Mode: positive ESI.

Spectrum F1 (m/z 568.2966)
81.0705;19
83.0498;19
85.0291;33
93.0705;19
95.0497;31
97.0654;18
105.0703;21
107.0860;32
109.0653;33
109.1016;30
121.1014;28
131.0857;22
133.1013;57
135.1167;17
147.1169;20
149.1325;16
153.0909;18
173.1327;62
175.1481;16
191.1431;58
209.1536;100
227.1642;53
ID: Ion C25H46NO13+, likely [M+NH4]+ of C25H42O13; structure open. Collision energy 27.5.

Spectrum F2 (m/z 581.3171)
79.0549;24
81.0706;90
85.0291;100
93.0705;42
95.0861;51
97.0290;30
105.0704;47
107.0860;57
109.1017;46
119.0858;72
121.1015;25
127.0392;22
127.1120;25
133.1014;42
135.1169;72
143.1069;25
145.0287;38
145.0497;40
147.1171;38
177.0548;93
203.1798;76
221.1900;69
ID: The ion is C27H49O13+. Collision energy 27.5.

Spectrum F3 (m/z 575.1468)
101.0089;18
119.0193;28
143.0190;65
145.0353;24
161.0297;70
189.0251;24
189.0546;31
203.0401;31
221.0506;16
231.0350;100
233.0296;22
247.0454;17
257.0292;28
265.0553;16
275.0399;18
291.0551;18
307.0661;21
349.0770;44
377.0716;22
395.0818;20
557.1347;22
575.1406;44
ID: Ion C20H22F3N8O9+; neutral C20H21F3N8O9, RDBE 13; structure open. Collision energy 27.5.

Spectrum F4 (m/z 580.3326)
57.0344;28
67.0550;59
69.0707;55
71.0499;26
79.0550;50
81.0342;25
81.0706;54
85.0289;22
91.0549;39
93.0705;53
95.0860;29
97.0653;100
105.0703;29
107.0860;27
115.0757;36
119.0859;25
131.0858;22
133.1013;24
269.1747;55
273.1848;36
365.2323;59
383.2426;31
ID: Ion C27H50NO12+, likely [M+NH4]+ of C27H46O12; structure open. Collision energy 27.5.

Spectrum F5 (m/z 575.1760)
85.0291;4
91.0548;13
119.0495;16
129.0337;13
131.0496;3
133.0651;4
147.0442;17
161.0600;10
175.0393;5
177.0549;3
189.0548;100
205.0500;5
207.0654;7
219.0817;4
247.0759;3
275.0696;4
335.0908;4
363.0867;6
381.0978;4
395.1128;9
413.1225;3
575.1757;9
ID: The ion is C28H31O13+. Collision energy 27.5.

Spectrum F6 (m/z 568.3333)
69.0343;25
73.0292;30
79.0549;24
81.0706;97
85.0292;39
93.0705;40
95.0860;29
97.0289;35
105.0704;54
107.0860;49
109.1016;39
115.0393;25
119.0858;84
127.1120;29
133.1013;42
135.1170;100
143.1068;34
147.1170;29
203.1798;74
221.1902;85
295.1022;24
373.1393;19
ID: Ion C26H50NO12+, likely [M+NH4]+ of C26H46O12; structure open. Collision energy 27.5.

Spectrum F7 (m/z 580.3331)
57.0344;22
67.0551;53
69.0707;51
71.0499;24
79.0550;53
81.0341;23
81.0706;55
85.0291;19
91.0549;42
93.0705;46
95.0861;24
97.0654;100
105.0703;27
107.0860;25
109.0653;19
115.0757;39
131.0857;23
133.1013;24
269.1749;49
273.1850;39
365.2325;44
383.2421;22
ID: Ion C27H50NO12+, likely [M+NH4]+ of C27H46O12; structure open. Collision energy 27.5.

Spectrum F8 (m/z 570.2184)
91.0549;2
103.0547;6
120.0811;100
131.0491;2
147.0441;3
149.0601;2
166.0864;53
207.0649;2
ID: Tentative composition C26H36NO13+. Collision energy 27.5.

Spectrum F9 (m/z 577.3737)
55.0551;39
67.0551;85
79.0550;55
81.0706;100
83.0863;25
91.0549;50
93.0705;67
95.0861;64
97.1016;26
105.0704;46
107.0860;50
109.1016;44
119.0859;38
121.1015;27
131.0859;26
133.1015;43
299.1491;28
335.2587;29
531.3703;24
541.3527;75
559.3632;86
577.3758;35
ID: The ion is C33H53O8+. Collision energy 27.5.

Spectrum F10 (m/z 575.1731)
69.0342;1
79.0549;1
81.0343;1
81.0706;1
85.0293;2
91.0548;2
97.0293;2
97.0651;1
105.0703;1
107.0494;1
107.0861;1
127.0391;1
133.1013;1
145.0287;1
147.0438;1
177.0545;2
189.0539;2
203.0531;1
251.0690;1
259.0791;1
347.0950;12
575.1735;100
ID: Ion C26H32NaO13+, likely [M+Na]+ of C26H32O13; structure open. Collision energy 27.5.

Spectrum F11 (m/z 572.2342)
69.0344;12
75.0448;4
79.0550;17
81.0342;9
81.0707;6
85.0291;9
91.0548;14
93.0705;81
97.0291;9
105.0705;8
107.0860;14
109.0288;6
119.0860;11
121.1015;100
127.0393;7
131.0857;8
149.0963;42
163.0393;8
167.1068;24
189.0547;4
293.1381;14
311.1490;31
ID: Ion C26H38NO13+, likely [M+NH4]+ of C26H34O13; structure open. Collision energy 27.5.

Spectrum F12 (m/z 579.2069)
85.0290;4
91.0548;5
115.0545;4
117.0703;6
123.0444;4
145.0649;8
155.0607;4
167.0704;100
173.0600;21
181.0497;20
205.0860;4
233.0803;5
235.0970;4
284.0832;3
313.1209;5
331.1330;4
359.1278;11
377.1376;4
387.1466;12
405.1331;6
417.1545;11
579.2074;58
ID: The ion is C28H35O13+. Collision energy 27.5.
Candidates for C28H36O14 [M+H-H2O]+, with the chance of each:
  COc1cc(C2OCC3(OC4OC(CO)C(O)C(O)C4O)C(c4cc(OC)c(O)c(OC)c4)OCC23)cc(OC)c1O (15%)
  not listed (85%)

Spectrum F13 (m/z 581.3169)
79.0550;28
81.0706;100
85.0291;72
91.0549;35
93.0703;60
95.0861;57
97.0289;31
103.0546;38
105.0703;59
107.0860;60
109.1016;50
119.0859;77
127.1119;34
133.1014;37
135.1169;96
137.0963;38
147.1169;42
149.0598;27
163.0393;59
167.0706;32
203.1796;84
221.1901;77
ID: The ion is C27H49O13+. Collision energy 27.5.

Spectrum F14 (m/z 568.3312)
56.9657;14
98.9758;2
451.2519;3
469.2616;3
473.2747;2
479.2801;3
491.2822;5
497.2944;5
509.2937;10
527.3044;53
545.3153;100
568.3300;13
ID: Unassigned. Collision energy 27.5.

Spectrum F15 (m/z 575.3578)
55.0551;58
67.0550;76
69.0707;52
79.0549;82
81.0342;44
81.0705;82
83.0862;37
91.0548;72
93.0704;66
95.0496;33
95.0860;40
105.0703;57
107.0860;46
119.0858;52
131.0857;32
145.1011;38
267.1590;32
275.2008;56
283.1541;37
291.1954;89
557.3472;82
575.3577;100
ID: The ion is C33H51O8+. Collision energy 27.5.

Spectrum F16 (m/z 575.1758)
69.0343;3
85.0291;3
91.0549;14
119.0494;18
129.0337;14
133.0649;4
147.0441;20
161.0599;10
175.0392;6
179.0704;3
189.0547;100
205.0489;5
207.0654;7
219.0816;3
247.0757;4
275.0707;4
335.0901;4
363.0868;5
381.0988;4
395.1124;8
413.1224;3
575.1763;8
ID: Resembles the [M+H-H2O]+ spectrum of Daphylloside (COC(=O)C1=COC(OC2OC(CO)C(O)C(O)C2O)C2C(COC(C)=O)=CC(O)C12, m/z 429.1391); the precursor differs by +C9H6O2. Ion formula C28H31O13+. The scaffold is a hypothesis. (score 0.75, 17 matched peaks). Collision energy 27.5.

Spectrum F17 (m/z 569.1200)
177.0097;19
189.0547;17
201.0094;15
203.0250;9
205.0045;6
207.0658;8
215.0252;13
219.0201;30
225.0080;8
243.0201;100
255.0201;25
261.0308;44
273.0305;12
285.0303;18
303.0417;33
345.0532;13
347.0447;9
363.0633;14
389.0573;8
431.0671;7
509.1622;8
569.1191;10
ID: No confident match or formula. Collision energy 27.5.

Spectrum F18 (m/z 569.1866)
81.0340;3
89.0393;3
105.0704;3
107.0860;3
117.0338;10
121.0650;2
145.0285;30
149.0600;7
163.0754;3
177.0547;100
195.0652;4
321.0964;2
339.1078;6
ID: The ion is C26H33O14+. Collision energy 27.5.

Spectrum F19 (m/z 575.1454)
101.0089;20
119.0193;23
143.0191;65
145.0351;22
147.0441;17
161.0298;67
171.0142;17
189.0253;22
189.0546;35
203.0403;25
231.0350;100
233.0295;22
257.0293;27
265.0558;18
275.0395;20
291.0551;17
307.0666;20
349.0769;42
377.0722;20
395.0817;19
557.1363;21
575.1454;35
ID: Formula only (level 4): C20H21F3N8O9, [M+H]+. Collision energy 27.5.

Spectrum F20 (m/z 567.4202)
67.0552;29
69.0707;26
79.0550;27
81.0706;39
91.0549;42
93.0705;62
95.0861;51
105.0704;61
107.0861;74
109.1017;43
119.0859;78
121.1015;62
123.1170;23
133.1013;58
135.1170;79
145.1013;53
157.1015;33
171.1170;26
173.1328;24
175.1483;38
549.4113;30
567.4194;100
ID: Ion C40H55O2+, likely [M+H]+ of C40H54O2; structure open. Likely class: Prenol lipids. Collision energy 27.5.

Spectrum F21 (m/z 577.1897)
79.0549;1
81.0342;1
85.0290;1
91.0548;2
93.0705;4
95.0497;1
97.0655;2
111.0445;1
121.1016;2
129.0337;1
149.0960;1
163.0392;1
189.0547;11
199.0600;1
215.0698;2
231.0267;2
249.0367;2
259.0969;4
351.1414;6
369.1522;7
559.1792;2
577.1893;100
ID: Ion C26H34NaO13+, likely [M+Na]+ of C26H34O13; structure open. Collision energy 27.5.

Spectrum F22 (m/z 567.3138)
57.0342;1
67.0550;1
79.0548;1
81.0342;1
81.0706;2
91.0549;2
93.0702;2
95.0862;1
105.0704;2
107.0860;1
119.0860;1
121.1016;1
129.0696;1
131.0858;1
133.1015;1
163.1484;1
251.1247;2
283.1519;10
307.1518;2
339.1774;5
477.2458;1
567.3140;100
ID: Ion C28H48NaO10+, likely [M+Na]+ of C28H48O10; structure open. Collision energy 27.5.

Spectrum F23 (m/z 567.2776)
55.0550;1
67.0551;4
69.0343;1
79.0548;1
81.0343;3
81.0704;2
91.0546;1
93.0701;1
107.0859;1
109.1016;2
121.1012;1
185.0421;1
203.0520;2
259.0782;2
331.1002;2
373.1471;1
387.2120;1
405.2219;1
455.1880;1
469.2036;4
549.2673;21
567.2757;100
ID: Ion C27H44NaO11+, likely [M+Na]+ of C27H44O11; structure open. Collision energy 27.5.

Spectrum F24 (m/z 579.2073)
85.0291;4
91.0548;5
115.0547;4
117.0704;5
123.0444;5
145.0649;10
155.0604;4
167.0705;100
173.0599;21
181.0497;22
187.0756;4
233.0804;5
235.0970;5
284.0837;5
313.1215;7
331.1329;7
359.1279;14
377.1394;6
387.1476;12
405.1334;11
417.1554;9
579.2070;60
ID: The ion is C28H35O13+. Collision energy 27.5.
Candidates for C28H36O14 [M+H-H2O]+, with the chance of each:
  COc1cc(C2OCC3(OC4OC(CO)C(O)C(O)C4O)C(c4cc(OC)c(O)c(OC)c4)OCC23)cc(OC)c1O (15%)
  not listed (85%)

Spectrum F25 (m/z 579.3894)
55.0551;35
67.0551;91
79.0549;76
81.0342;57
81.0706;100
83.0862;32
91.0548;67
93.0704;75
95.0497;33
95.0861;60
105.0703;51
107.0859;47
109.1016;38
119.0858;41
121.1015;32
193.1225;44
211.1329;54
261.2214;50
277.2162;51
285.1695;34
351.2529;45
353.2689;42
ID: The ion is C33H55O8+. Collision energy 27.5.

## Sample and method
Species named by the depositors: Gardenia jasminoides
Instrument: Q Exactive
Study: Reference metabolome of Gardenia jasminoides, several tissues, redundant spectra removed
